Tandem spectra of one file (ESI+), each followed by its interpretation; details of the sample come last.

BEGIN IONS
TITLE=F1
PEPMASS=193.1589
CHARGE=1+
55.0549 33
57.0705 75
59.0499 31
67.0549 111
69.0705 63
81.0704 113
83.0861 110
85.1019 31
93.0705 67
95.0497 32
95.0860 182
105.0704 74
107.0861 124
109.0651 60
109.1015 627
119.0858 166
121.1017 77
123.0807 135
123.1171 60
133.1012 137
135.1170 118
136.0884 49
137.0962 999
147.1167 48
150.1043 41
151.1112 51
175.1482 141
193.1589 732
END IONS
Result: Ion C13H21O+, likely [M+H]+ of C13H20O; structure open. Estimated probability 0.79. Observed at 601 s.
Peaks: m/z 193.1589 precursor; m/z 175.1482 C13H19+ (loss of H2O); m/z 147.1167 C11H15+ (loss of C2H6O); m/z 137.0962 C9H13O+ (loss of C4H8); m/z 135.1170 C10H15+ (loss of C3H6O); m/z 133.1012 C10H13+ (loss of C3H8O); m/z 123.1171 C9H15+ (loss of C4H6O); m/z 123.0807 C8H11O+ (loss of C5H10); m/z 121.1017 C9H13+ (loss of C4H8O); m/z 119.0858 C9H11+ (loss of C4H10O); m/z 109.1015 C8H13+ (loss of C5H8O); m/z 109.0651 C7H9O+ (loss of C6H12); m/z 107.0861 C8H11+ (loss of C5H10O); m/z 105.0704 C8H9+ (loss of C5H12O); m/z 95.0860 C7H11+ (loss of C6H10O); m/z 93.0705 C7H9+; m/z 83.0861 C6H11+; m/z 81.0704 C6H9+; m/z 69.0705 C5H9+; m/z 67.0549 C5H7+; m/z 57.0705 C4H9+
Possible structures for C13H20O [M+H]+ (probability): 29% beta-ionone, CC(=O)C=CC1=C(C)CCCC1(C)C; 4% 2-methyl-3-(2,6,6-trimethylcyclohex-2-en-1-yl)prop-2-enal, CC(C=O)=CC1C(C)=CCCC1(C)C; 4% 3a,6-dimethyl-6a-propan-2-yl-3,4-dihydro-1H-pentalen-2-one, CC1=CCC2(C)CC(=O)CC12C(C)C; 3% CC(C)=C1CCC2(C)CC(=O)CC12C; 60% none of these

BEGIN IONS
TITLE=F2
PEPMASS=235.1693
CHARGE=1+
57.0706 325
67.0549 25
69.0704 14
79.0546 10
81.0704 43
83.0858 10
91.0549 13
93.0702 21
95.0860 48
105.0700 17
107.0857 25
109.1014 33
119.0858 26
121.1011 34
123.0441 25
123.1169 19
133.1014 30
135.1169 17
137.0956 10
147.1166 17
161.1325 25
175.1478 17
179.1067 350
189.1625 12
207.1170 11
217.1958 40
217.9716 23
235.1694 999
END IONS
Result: Ion C15H23O2+, likely [M+H]+ of C15H22O2; structure open. Estimated probability 0.99. Observed at 603 s.
Peaks: m/z 235.1694 precursor; m/z 179.1067 C11H15O2+ (loss of C4H8); m/z 175.1478 C13H19+ (loss of C2H4O2); m/z 161.1325 C12H17+ (loss of C3H6O2); m/z 147.1166 C11H15+ (loss of C4H8O2); m/z 135.1169 C10H15+; m/z 133.1014 C10H13+; m/z 123.1169 C9H15+; m/z 123.0441 C7H7O2+; m/z 121.1011 C9H13+; m/z 119.0858 C9H11+; m/z 109.1014 C8H13+; m/z 107.0857 C8H11+; m/z 105.0700 C8H9+; m/z 95.0860 C7H11+; m/z 93.0702 C7H9+; m/z 81.0704 C6H9+; m/z 67.0549 C5H7+; m/z 57.0706 C4H9+
Possible structures for C15H22O2 [M+H]+ (probability): 11% 3,5-Ditert-butyl-4-hydroxybenzaldehyde, CC(C)(C)c1cc(C=O)cc(C(C)(C)C)c1O; 11% 3,5-Di-tert-butylsalicylaldehyde, CC(C)(C)c1cc(C=O)c(O)c(C(C)(C)C)c1; 4% 3,5-Di-tert-butylbenzoic acid, CC(C)(C)c1cc(C(=O)O)cc(C(C)(C)C)c1; 74% none of these

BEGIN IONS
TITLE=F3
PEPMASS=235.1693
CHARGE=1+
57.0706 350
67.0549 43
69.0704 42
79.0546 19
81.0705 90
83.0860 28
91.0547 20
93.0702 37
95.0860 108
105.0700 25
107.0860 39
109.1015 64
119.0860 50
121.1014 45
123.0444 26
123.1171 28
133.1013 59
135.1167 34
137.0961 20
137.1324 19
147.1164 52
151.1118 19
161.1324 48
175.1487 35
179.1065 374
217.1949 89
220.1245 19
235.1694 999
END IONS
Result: Ion C15H23O2+, likely [M+H]+ of C15H22O2; structure open. Estimated probability 0.98. Observed at 610 s.
Peaks: m/z 235.1694 precursor; m/z 179.1065 C11H15O2+ (loss of C4H8); m/z 175.1487 C13H19+ (loss of C2H4O2); m/z 161.1324 C12H17+ (loss of C3H6O2); m/z 151.1118 C10H15O+ (loss of C5H8O); m/z 147.1164 C11H15+ (loss of C4H8O2); m/z 137.1324 C10H17+ (loss of C5H6O2); m/z 137.0961 C9H13O+ (loss of C6H10O); m/z 135.1167 C10H15+; m/z 133.1013 C10H13+; m/z 123.1171 C9H15+; m/z 123.0444 C7H7O2+; m/z 121.1014 C9H13+; m/z 119.0860 C9H11+; m/z 109.1015 C8H13+; m/z 107.0860 C8H11+; m/z 105.0700 C8H9+; m/z 95.0860 C7H11+; m/z 93.0702 C7H9+; m/z 91.0547 C7H7+; m/z 83.0860 C6H11+; m/z 81.0705 C6H9+; m/z 79.0546 C6H7+; m/z 69.0704 C5H9+; m/z 67.0549 C5H7+; m/z 57.0706 C4H9+
Possible structures for C15H22O2 [M+H]+ (probability): 22% 3,5-Ditert-butyl-4-hydroxybenzaldehyde, CC(C)(C)c1cc(C=O)cc(C(C)(C)C)c1O; 13% 3,5-Di-tert-butylsalicylaldehyde, CC(C)(C)c1cc(C=O)c(O)c(C(C)(C)C)c1; 4% 3,5-Di-tert-butylbenzoic acid, CC(C)(C)c1cc(C(=O)O)cc(C(C)(C)C)c1; 61% none of these

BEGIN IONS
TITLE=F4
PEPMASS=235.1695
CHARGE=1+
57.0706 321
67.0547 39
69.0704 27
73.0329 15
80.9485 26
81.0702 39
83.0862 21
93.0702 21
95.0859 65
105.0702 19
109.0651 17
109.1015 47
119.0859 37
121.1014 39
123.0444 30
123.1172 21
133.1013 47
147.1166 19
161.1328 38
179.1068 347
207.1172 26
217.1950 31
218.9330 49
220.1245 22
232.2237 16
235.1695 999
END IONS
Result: Ion C15H23O2+, likely [M+H]+ of C15H22O2; structure open. Estimated probability 0.97. Observed at 618 s.
Peaks: m/z 235.1695 precursor; m/z 179.1068 C11H15O2+ (loss of C4H8); m/z 161.1328 C12H17+ (loss of C3H6O2); m/z 147.1166 C11H15+ (loss of C4H8O2); m/z 133.1013 C10H13+; m/z 123.1172 C9H15+; m/z 123.0444 C7H7O2+; m/z 121.1014 C9H13+; m/z 119.0859 C9H11+; m/z 109.1015 C8H13+; m/z 109.0651 C7H9O+; m/z 105.0702 C8H9+; m/z 95.0859 C7H11+; m/z 93.0702 C7H9+; m/z 83.0862 C6H11+; m/z 81.0702 C6H9+; m/z 69.0704 C5H9+; m/z 67.0547 C5H7+; m/z 57.0706 C4H9+
Possible structures for C15H22O2 [M+H]+ (probability): 22% 3,5-Ditert-butyl-4-hydroxybenzaldehyde, CC(C)(C)c1cc(C=O)cc(C(C)(C)C)c1O; 13% 3,5-Di-tert-butylsalicylaldehyde, CC(C)(C)c1cc(C=O)c(O)c(C(C)(C)C)c1; 4% 3,5-Di-tert-butylbenzoic acid, CC(C)(C)c1cc(C(=O)O)cc(C(C)(C)C)c1; 61% none of these

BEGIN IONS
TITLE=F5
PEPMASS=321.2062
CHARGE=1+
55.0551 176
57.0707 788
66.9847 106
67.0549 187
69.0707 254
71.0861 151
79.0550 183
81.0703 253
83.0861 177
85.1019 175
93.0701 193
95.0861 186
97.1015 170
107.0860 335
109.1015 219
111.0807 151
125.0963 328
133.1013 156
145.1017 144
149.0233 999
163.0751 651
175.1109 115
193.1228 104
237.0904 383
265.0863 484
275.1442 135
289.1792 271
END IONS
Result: Ion C19H29O4+, likely [M+H]+ of C19H28O4; structure open. Estimated probability 0.92. Observed at 622 s.
Peaks: m/z 193.1228 C12H17O2+; m/z 163.0751 C10H11O2+; m/z 149.0233 C8H5O3+; m/z 145.1017 C11H13+; m/z 133.1013 C10H13+; m/z 125.0963 C8H13O+; m/z 111.0807 C7H11O+; m/z 109.1015 C8H13+; m/z 107.0860 C8H11+; m/z 97.1015 C7H13+; m/z 95.0861 C7H11+; m/z 93.0701 C7H9+; m/z 85.1019 C6H13+; m/z 83.0861 C6H11+; m/z 81.0703 C6H9+; m/z 79.0550 C6H7+; m/z 71.0861 C5H11+; m/z 69.0707 C5H9+; m/z 67.0549 C5H7+; m/z 57.0707 C4H9+; m/z 55.0551 C4H7+

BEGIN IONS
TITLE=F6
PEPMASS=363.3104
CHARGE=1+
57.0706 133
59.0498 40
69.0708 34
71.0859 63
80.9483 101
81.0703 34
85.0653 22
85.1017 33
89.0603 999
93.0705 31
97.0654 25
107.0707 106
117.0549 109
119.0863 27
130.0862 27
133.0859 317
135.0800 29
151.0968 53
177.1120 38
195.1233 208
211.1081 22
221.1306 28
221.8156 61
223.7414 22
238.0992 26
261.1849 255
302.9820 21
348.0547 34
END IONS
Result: Ion C20H43O5+, likely [M+H]+ of C20H42O5; structure open. Estimated probability 0.94. Observed at 626 s.
Peaks: m/z 195.1233 C8H19O5+; m/z 151.0968 C6H15O4+; m/z 117.0549 C5H9O3+; m/z 107.0707 C4H11O3+; m/z 71.0859 C5H11+; m/z 59.0498 C3H7O+; m/z 57.0706 C4H9+
Possible structures for C20H42O5 [M+H]+ (probability): 30% 3,6,9,12-Tetraoxatetracosan-1-ol, CCCCCCCCCCCCOCCOCCOCCOCCO; 8% 2-[2-[2-(2-dodecan-2-yloxyethoxy)ethoxy]ethoxy]ethanol, CCCCCCCCCCC(C)OCCOCCOCCOCCO; 62% none of these

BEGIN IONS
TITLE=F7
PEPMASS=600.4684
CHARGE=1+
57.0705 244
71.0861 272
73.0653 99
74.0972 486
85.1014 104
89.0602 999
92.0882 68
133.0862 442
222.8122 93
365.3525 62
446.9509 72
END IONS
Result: Composition C30H66NO10+; not identified further. Estimated probability 1.00. Observed at 627 s.
Peaks: m/z 133.0862 C6H13O3+; m/z 89.0602 C4H9O2+; m/z 85.1014 C6H13+; m/z 73.0653 C4H9O+; m/z 71.0861 C5H11+; m/z 57.0705 C4H9+

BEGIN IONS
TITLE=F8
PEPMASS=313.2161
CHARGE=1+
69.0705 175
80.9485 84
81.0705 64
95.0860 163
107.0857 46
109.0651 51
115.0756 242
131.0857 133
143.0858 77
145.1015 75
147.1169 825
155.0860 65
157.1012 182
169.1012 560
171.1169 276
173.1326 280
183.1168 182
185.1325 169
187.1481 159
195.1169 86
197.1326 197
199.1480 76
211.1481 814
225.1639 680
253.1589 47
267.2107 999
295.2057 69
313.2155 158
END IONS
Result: Composition C21H29O2+; not identified further. Estimated probability 1.00. Observed at 629 s.
Peaks: m/z 313.2155 precursor; m/z 295.2057 C21H27O+ (loss of H2O); m/z 267.2107 C20H27+ (loss of CH2O2); m/z 253.1589 C18H21O+ (loss of C3H8O); m/z 225.1639 C17H21+ (loss of C4H8O2); m/z 211.1481 C16H19+; m/z 199.1480 C15H19+; m/z 197.1326 C15H17+; m/z 195.1169 C15H15+; m/z 187.1481 C14H19+; m/z 185.1325 C14H17+; m/z 183.1168 C14H15+; m/z 173.1326 C13H17+; m/z 171.1169 C13H15+; m/z 169.1012 C13H13+; m/z 157.1012 C12H13+; m/z 155.0860 C12H11+; m/z 147.1169 C11H15+; m/z 145.1015 C11H13+; m/z 143.0858 C11H11+; m/z 131.0857 C10H11+; m/z 115.0756 C6H11O2+; m/z 109.0651 C7H9O+; m/z 107.0857 C8H11+; m/z 95.0860 C7H11+; m/z 81.0705 C6H9+; m/z 69.0705 C5H9+

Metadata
Instrument: Q Exactive HF
Study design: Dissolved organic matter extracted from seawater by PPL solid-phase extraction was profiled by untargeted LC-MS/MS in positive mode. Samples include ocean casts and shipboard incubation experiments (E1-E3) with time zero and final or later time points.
Method: LC-MS/MS positive mode, Q Exactive HF
Run type: blank
Study: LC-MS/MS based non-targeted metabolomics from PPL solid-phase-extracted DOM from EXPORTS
